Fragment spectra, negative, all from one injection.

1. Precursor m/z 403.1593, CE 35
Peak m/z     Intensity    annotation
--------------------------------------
59.0136      25           C2H3O2-
71.0136      23           C3H3O2-
72.9928      14           C2HO3-
75.0085      32           C2H3O3-
85.0292      46           C4H5O2-
87.0084      12           C3H3O3-
89.0240      11           C3H5O3-
95.0135      10           C5H3O2-
99.0083      11           C4H3O3-
103.0033     11           C3H3O4-
113.0240     100          C5H5O3-
115.0033     8            C4H3O4-
175.0242     14           C6H7O6-
193.0346     15           C6H9O7-
209.1176     9            C12H17O3-
227.1282     56           C12H19O4-
228.1313     7
403.1600     42           precursor
Result: Ion C18H27O10-, likely [M-H]- of C18H28O10; structure open. Retention 356 s.

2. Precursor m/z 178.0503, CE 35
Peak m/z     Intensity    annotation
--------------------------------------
56.0141      3
77.0395      5            C6H5-
108.0031     1
117.1204     1
132.0451     5            C8H6NO- (loss of CH2O2)
134.0608     100          C8H8NO- (loss of CO2)
135.0641     8
160.0405     1
178.0504     47           precursor
Result: Composition C9H8NO3-; not identified further. Retention 353 s.

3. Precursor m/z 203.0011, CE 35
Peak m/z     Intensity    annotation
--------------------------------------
79.9571      19
80.9649      5            HO3S-
123.0448     100          C7H7O2- (loss of SO3)
124.0481     6
203.0013     53           precursor
Result: Ion C7H7O5S-, likely [M-H]- of C7H8O5S; structure open. Likely class: Organic sulfuric acids and derivatives. Retention 356 s.
Possible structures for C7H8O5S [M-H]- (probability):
- 2-Methoxyphenol sulfate, COc1ccccc1OS(=O)(=O)O, p=0.26
- 3-Methoxyphenol sulfate, COc1cccc(OS(=O)(=O)O)c1, p=0.07
- other, p=0.67

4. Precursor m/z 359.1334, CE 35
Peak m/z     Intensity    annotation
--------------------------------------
59.0136      28           C2H3O2-
71.0136      15           C3H3O2-
72.9930      8            C2HO3-
75.0085      18           C2H3O3-
85.0292      57           C4H5O2-
89.0240      10           C3H5O3-
95.0136      15           C5H3O2-
99.0085      11           C4H3O3-
103.0035     10           C3H3O4-
113.0241     100          C5H5O3-
117.0189     8            C4H5O4-
129.0190     6            C5H5O4-
131.0347     6            C5H7O4-
165.0918     6            C10H13O2-
175.0241     8            C6H7O6-
183.1020     89           C10H15O3-
184.1056     8
193.0347     14           C6H9O7-
Result: Ion C16H23O9-, likely [M-H]- of C16H24O9; structure open. Retention 353 s.
Possible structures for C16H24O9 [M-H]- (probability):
- CC(=CC1C(C(=O)OC2OC(C(=O)O)C(O)C(O)C2O)C1(C)C)CO, p=0.12
- other, p=0.88

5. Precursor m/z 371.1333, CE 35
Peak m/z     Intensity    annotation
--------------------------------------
59.0136      29           C2H3O2-
71.0136      23           C3H3O2-
72.9929      10           C2HO3-
73.0292      13           C3H5O2-
75.0085      27           C2H3O3-
85.0292      53           C4H5O2-
87.0085      8            C3H3O3-
89.0241      10           C3H5O3-
95.0135      12           C5H3O2-
99.0084      13           C4H3O3-
103.0033     11           C3H3O4-
113.0241     100          C5H5O3-
120.0121     22
121.0292     45           C7H5O2-
151.0760     17           C9H11O2-
193.0346     16           C6H9O7-
195.0656     31           C10H11O4-
371.1338     30           precursor
Result: Ion C17H23O9-, likely [M-H]- of C17H24O9; structure open. Retention 355 s.

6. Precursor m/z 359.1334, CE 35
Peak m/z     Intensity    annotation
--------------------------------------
59.0137      27           C2H3O2-
71.0137      13           C3H3O2-
72.9928      8            C2HO3-
75.0085      16           C2H3O3-
85.0292      58           C4H5O2-
87.0087      7            C3H3O3-
89.0240      9            C3H5O3-
95.0135      16           C5H3O2-
99.0084      15           C4H3O3-
103.0034     10           C3H3O4-
113.0241     98           C5H5O3-
117.0191     10           C4H5O4-
129.0190     6            C5H5O4-
165.0915     9            C10H13O2-
175.0241     8            C6H7O6-
183.1020     100          C10H15O3-
184.1057     10
193.0347     11           C6H9O7-
Result: Ion C16H23O9-, likely [M-H]- of C16H24O9; structure open. Retention 352 s.
Possible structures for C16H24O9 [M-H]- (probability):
- CC(=CC1C(C(=O)OC2OC(C(=O)O)C(O)C(O)C2O)C1(C)C)CO, p=0.12
- other, p=0.88

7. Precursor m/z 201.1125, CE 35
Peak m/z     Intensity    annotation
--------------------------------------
57.0344      34           C3H5O-
59.0137      3
59.0501      3
71.0501      3
83.0500      4            C5H7O-
85.0293      3
86.0371      5
87.0448      100          C4H7O2-
88.0483      4
101.0606     6            C5H9O2-
113.0605     55           C6H9O2- (loss of C4H8O2)
121.1019     18           C9H13- (loss of CH4O4)
122.1055     2
137.0969     9            C9H13O- (loss of CH2O2 + H2O)
139.1125     23           C9H15O- (loss of CH2O3)
155.1073     21           C9H15O2- (loss of CH2O2)
183.1025     4
201.1126     33           precursor
Result: Composition C10H17O4-; not identified further. Likely class: Fatty Acyls. Retention 355 s.

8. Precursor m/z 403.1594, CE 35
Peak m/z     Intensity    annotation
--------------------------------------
59.0137      24           C2H3O2-
71.0136      16           C3H3O2-
72.9929      10           C2HO3-
75.0085      21           C2H3O3-
85.0292      43           C4H5O2-
87.0085      7            C3H3O3-
89.0239      7            C3H5O3-
95.0136      9            C5H3O2-
99.0084      12           C4H3O3-
103.0033     9            C3H3O4-
113.0241     98           C5H5O3-
115.0035     6            C4H3O4-
133.0143     5            C4H5O5-
175.0241     10           C6H7O6-
193.0347     14           C6H9O7-
227.1281     100          C12H19O4-
228.1315     13
403.1600     11           precursor
Result: Ion C18H27O10-, likely [M-H]- of C18H28O10; structure open. Retention 352 s.

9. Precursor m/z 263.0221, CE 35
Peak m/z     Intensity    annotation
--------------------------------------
79.9571      100
96.9695      1
115.0509     2
127.0510     17
128.0352     4
133.0328     2
145.0614     91
146.0649     4
153.0191     5            C7H5O4-
160.0761     1
168.0422     58           C8H8O4-•
169.0459     4
181.0866     3
183.0657     21           C9H11O4- (loss of SO3)
184.0695     2
232.9749     2
247.9988     24           C8H8O7S-•
263.0223     25           precursor
Result: Ion C9H11O7S-, likely [M-H]- of C9H12O7S; structure open. Likely class: Organic sulfuric acids and derivatives. Retention 351 s.
Possible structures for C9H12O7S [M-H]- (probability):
- (3,4,5-trimethoxyphenyl) hydrogen sulfate, COc1cc(OS(=O)(=O)O)cc(OC)c1OC (in silico), p=0.11
- other, p=0.89

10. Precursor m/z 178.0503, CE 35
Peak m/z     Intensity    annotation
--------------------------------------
56.0140      3
77.0394      4            C6H5-
78.9564      1
111.8738     1
114.0903     1
122.8628     1
132.0451     2
134.0608     100          C8H8NO- (loss of CO2)
135.0641     5
141.8372     1
178.0504     53           precursor
Result: Composition C9H8NO3-; not identified further. Retention 355 s.

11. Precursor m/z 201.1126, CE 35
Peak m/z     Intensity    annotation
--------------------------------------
57.0344      43           C3H5O-
59.0137      5            C2H3O2-
71.0502      3
83.0500      5            C5H7O-
86.0371      6
87.0448      100          C4H7O2-
88.0483      4
101.0605     7            C5H9O2-
113.0605     69           C6H9O2- (loss of C4H8O2)
114.0639     4
121.1020     23           C9H13- (loss of CH4O4)
123.0449     3
137.0968     12           C9H13O- (loss of CH2O2 + H2O)
139.1124     25           C9H15O- (loss of CH2O3)
155.1072     24           C9H15O2- (loss of CH2O2)
157.1229     3
183.1020     3
201.1126     37           precursor
Result: Composition C10H17O4-; not identified further. Likely class: Fatty Acyls. Retention 354 s.

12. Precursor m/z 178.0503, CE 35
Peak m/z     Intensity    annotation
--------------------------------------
56.0140      4            C2H2NO-
77.0393      4            C6H5-
132.0450     4
134.0608     100          C8H8NO- (loss of CO2)
135.0642     6
159.1046     2
160.0404     1
178.0503     52           precursor
Result: Composition C9H8NO3-; not identified further. Retention 356 s.

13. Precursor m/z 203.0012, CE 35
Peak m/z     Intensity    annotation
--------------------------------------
79.9571      20
80.9649      5            HO3S-
123.0448     100          C7H7O2- (loss of SO3)
124.0482     7
203.0012     54           precursor
Result: Ion C7H7O5S-, likely [M-H]- of C7H8O5S; structure open. Likely class: Organic sulfuric acids and derivatives. Retention 353 s.
Possible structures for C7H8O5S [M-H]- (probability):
- 2-Methoxyphenol sulfate, COc1ccccc1OS(=O)(=O)O, p=0.26
- 3-Methoxyphenol sulfate, COc1cccc(OS(=O)(=O)O)c1, p=0.07
- other, p=0.67

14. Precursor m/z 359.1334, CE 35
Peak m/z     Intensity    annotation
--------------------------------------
59.0136      31           C2H3O2-
71.0136      18           C3H3O2-
72.9929      17           C2HO3-
75.0085      26           C2H3O3-
85.0292      57           C4H5O2-
89.0241      13           C3H5O3-
95.0136      15           C5H3O2-
99.0084      13           C4H3O3-
103.0033     14           C3H3O4-
113.0241     100          C5H5O3-
129.0190     6            C5H5O4-
131.0345     9            C5H7O4-
133.0138     7            C4H5O5-
175.0243     10           C6H7O6-
183.1020     67           C10H15O3-
184.1053     9
193.0346     28           C6H9O7-
359.1326     8            precursor
Result: Ion C16H23O9-, likely [M-H]- of C16H24O9; structure open. Retention 355 s.
Possible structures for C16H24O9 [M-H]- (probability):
- CC(=CC1C(C(=O)OC2OC(C(=O)O)C(O)C(O)C2O)C1(C)C)CO, p=0.12
- other, p=0.88

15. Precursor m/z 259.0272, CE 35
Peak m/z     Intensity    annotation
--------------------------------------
57.0344      3
79.9571      10
80.9649      4
113.0604     2
115.0761     11
121.0290     4            C7H5O2-
141.0552     2
151.0396     3
158.0607     6
159.0652     2
179.0708     100          C10H11O3- (loss of SO3)
180.0742     10
197.1178     6
200.0142     4
215.1281     59
216.1315     7
244.0038     11           C9H8O6S-•
259.0274     30           precursor
Result: Ion C10H11O6S-, likely [M-H]- of C10H12O6S; structure open. Retention 353 s.

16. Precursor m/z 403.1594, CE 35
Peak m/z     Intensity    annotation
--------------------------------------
59.0137      21           C2H3O2-
71.0136      18           C3H3O2-
72.9929      10           C2HO3-
75.0085      21           C2H3O3-
85.0292      44           C4H5O2-
87.0085      6            C3H3O3-
89.0240      8            C3H5O3-
95.0135      10           C5H3O2-
99.0084      12           C4H3O3-
103.0034     8            C3H3O4-
113.0241     100          C5H5O3-
114.0276     5
117.0190     9            C4H5O4-
175.0245     11           C6H7O6-
193.0347     12           C6H9O7-
227.1281     89           C12H19O4-
228.1318     11
403.1597     12           precursor
Result: Ion C18H27O10-, likely [M-H]- of C18H28O10; structure open. Retention 353 s.

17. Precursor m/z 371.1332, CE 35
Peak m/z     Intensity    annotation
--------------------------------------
59.0137      20           C2H3O2-
71.0136      34           C3H3O2-
72.9929      9            C2HO3-
75.0085      53           C2H3O3-
85.0292      49           C4H5O2-
87.0085      11           C3H3O3-
89.0241      10           C3H5O3-
95.0135      7            C5H3O2-
99.0085      9            C4H3O3-
103.0035     6            C3H3O4-
113.0241     80           C5H5O3-
117.0190     8            C4H5O4-
157.0137     6            C6H5O5-
175.0244     6            C6H7O6-
193.0345     10
195.0655     9
195.1021     7            C11H15O3-
371.1338     100          precursor
Result: Level 3: related to the [M-H]- ion of P-cresol glucuronide, Cc1ccc(OC2OC(C(=O)O)C(O)C(O)C2O)cc1, with +C4H8O2 (+88.0524 Da). (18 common, 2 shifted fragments) Formula C17H24O9, [M-H]-. The formula is firmer than the structure. Retention 351 s.

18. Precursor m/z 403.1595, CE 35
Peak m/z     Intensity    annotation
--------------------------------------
59.0137      24           C2H3O2-
71.0136      19           C3H3O2-
72.9928      14           C2HO3-
75.0085      27           C2H3O3-
85.0292      48           C4H5O2-
87.0084      10           C3H3O3-
89.0241      11           C3H5O3-
95.0135      10           C5H3O2-
99.0084      10           C4H3O3-
103.0034     12           C3H3O4-
113.0241     100          C5H5O3-
129.0190     6            C5H5O4-
175.0240     11           C6H7O6-
193.0344     14           C6H9O7-
201.1124     10           C10H17O4-
227.1280     71           C12H19O4-
228.1315     7
403.1599     22           precursor
Result: Ion C18H27O10-, likely [M-H]- of C18H28O10; structure open. Retention 354 s.

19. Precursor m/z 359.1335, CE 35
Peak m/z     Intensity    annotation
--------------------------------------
59.0137      29           C2H3O2-
71.0136      17           C3H3O2-
72.9929      14           C2HO3-
75.0085      23           C2H3O3-
85.0292      52           C4H5O2-
89.0241      12           C3H5O3-
95.0135      17           C5H3O2-
99.0084      11           C4H3O3-
101.0241     6            C4H5O3-
103.0032     13           C3H3O4-
113.0241     100          C5H5O3-
114.0275     7
117.0190     7            C4H5O4-
129.0190     7            C5H5O4-
175.0242     8            C6H7O6-
183.1020     72           C10H15O3-
184.1051     7
193.0346     20           C6H9O7-
Result: Ion C16H23O9-, likely [M-H]- of C16H24O9; structure open. Retention 354 s.
Possible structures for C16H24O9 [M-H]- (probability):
- CC(=CC1C(C(=O)OC2OC(C(=O)O)C(O)C(O)C2O)C1(C)C)CO, p=0.12
- other, p=0.88

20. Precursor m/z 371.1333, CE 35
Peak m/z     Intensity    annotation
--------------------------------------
59.0137      31           C2H3O2-
71.0136      27           C3H3O2-
75.0085      39           C2H3O3-
85.0292      60           C4H5O2-
87.0085      10           C3H3O3-
95.0135      14           C5H3O2-
99.0084      14           C4H3O3-
103.0033     10           C3H3O4-
113.0241     100          C5H5O3-
117.0188     8            C4H5O4-
120.0121     20
121.0291     15
136.0526     10
151.0759     23
175.0240     9            C6H7O6-
193.0347     10
195.0656     44
371.1337     65           precursor
Result: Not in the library, but it fragments like P-cresol glucuronide (Cc1ccc(OC2OC(C(=O)O)C(O)C(O)C2O)cc1) offset by +88.0524 = +C4H8O2. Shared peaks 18, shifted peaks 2. That gives C17H24O9 ([M-H]-). Treat the relationship as a lead only. Retention 354 s.

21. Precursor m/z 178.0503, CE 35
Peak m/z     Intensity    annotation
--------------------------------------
48.0386      1
56.0141      4
73.0522      1
77.0394      3
110.9076     1
132.0450     4            C8H6NO- (loss of CH2O2)
134.0608     100          C8H8NO- (loss of CO2)
135.0639     7
178.0504     49           precursor
Result: Composition C9H8NO3-; not identified further. Retention 351 s.

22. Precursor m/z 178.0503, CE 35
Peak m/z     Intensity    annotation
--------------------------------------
44.9827      1
56.0140      3
77.0393      4            C6H5-
132.0451     3
134.0608     100          C8H8NO- (loss of CO2)
135.0570     1
135.0640     7
160.1560     1
178.0504     53           precursor
Result: Composition C9H8NO3-; not identified further. Retention 352 s.

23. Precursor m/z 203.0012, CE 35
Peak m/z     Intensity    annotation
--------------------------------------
79.9571      19
80.9649      5            HO3S-
123.0448     100          C7H7O2- (loss of SO3)
124.0482     7
203.0013     54           precursor
Result: Ion C7H7O5S-, likely [M-H]- of C7H8O5S; structure open. Likely class: Organic sulfuric acids and derivatives. Retention 352 s.
Possible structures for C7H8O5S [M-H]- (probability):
- 2-Methoxyphenol sulfate, COc1ccccc1OS(=O)(=O)O, p=0.26
- 3-Methoxyphenol sulfate, COc1cccc(OS(=O)(=O)O)c1, p=0.07
- other, p=0.67

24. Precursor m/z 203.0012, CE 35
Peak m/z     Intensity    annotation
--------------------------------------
79.9571      21
80.9649      4
123.0448     100          C7H7O2- (loss of SO3)
124.0481     6
203.0013     52           precursor
Result: Ion C7H7O5S-, likely [M-H]- of C7H8O5S; structure open. Retention 355 s.
Possible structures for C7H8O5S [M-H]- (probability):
- 2-Methoxyphenol sulfate, COc1ccccc1OS(=O)(=O)O, p=0.26
- 3-Methoxyphenol sulfate, COc1cccc(OS(=O)(=O)O)c1, p=0.07
- other, p=0.67

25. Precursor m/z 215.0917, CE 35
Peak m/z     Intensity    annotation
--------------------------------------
58.0297      3
59.0137      48           C2H3O2-
101.0241     2
111.0812     21           C7H11O-
113.0605     3
115.0763     2
127.0762     3
135.0450     4            C8H7O2- (loss of C2H8O3)
135.0818     2
137.0605     2
153.0917     60           C9H13O2- (loss of CH2O3)
154.0951     7
155.0709     100          C8H11O3- (loss of C2H4O2)
156.0745     6
171.1021     12           C9H15O3- (loss of CO2)
173.0923     6
197.0813     4
215.0917     27           precursor
Result: Composition C10H15O5-; not identified further. Retention 353 s.

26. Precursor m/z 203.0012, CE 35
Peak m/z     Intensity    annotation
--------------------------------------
79.9571      21
80.9649      4
123.0448     100          C7H7O2- (loss of SO3)
124.0481     6
203.0012     53           precursor
Result: Ion C7H7O5S-, likely [M-H]- of C7H8O5S; structure open. Retention 350 s.
Possible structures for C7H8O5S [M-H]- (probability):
- 2-Methoxyphenol sulfate, COc1ccccc1OS(=O)(=O)O, p=0.26
- 3-Methoxyphenol sulfate, COc1cccc(OS(=O)(=O)O)c1, p=0.07
- other, p=0.67

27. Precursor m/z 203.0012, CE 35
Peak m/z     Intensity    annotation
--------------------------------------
79.9571      21
80.9649      7            HO3S-
123.0448     100          C7H7O2- (loss of SO3)
124.0481     7
203.0013     51           precursor
Result: Ion C7H7O5S-, likely [M-H]- of C7H8O5S; structure open. Retention 351 s.
Possible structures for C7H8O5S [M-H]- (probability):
- 2-Methoxyphenol sulfate, COc1ccccc1OS(=O)(=O)O, p=0.26
- 3-Methoxyphenol sulfate, COc1cccc(OS(=O)(=O)O)c1, p=0.07
- other, p=0.67

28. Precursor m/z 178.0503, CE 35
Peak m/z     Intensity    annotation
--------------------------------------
56.0141      4
77.0394      3
132.0451     3
134.0608     100          C8H8NO- (loss of CO2)
135.0640     9
138.8776     1
148.9283     1
178.0504     56           precursor
Result: Composition C9H8NO3-; not identified further. Retention 353 s.

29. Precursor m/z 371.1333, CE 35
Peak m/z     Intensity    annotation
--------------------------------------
57.0343      5            C3H5O-
59.0137      19           C2H3O2-
71.0136      34           C3H3O2-
72.9929      7            C2HO3-
75.0085      52           C2H3O3-
85.0292      50           C4H5O2-
87.0084      13           C3H3O3-
89.0240      9            C3H5O3-
95.0136      10           C5H3O2-
99.0085      10           C4H3O3-
113.0241     80           C5H5O3-
114.0273     5
115.0034     5            C4H3O4-
151.0759     9
175.0240     8            C6H7O6-
193.0345     9
195.0656     22
371.1335     100          precursor
Result: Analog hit: P-cresol glucuronide | Cc1ccc(OC2OC(C(=O)O)C(O)C(O)C2O)cc1 | [M-H]- | delta +88.0524 | +C4H8O2. (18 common, 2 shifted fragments) That gives C17H24O9 ([M-H]-). The link is tentative. Retention 352 s.

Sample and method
Instrument: Thermo Orbitrap Exploris 480
Run type: pooled QC
Sample metadata: chromatography: Reversed phase; ACQUITY UPLC HSS C18 (100 x 2.1mm,1.8um); material: Urine; sample source: Solvent Mixture
Project: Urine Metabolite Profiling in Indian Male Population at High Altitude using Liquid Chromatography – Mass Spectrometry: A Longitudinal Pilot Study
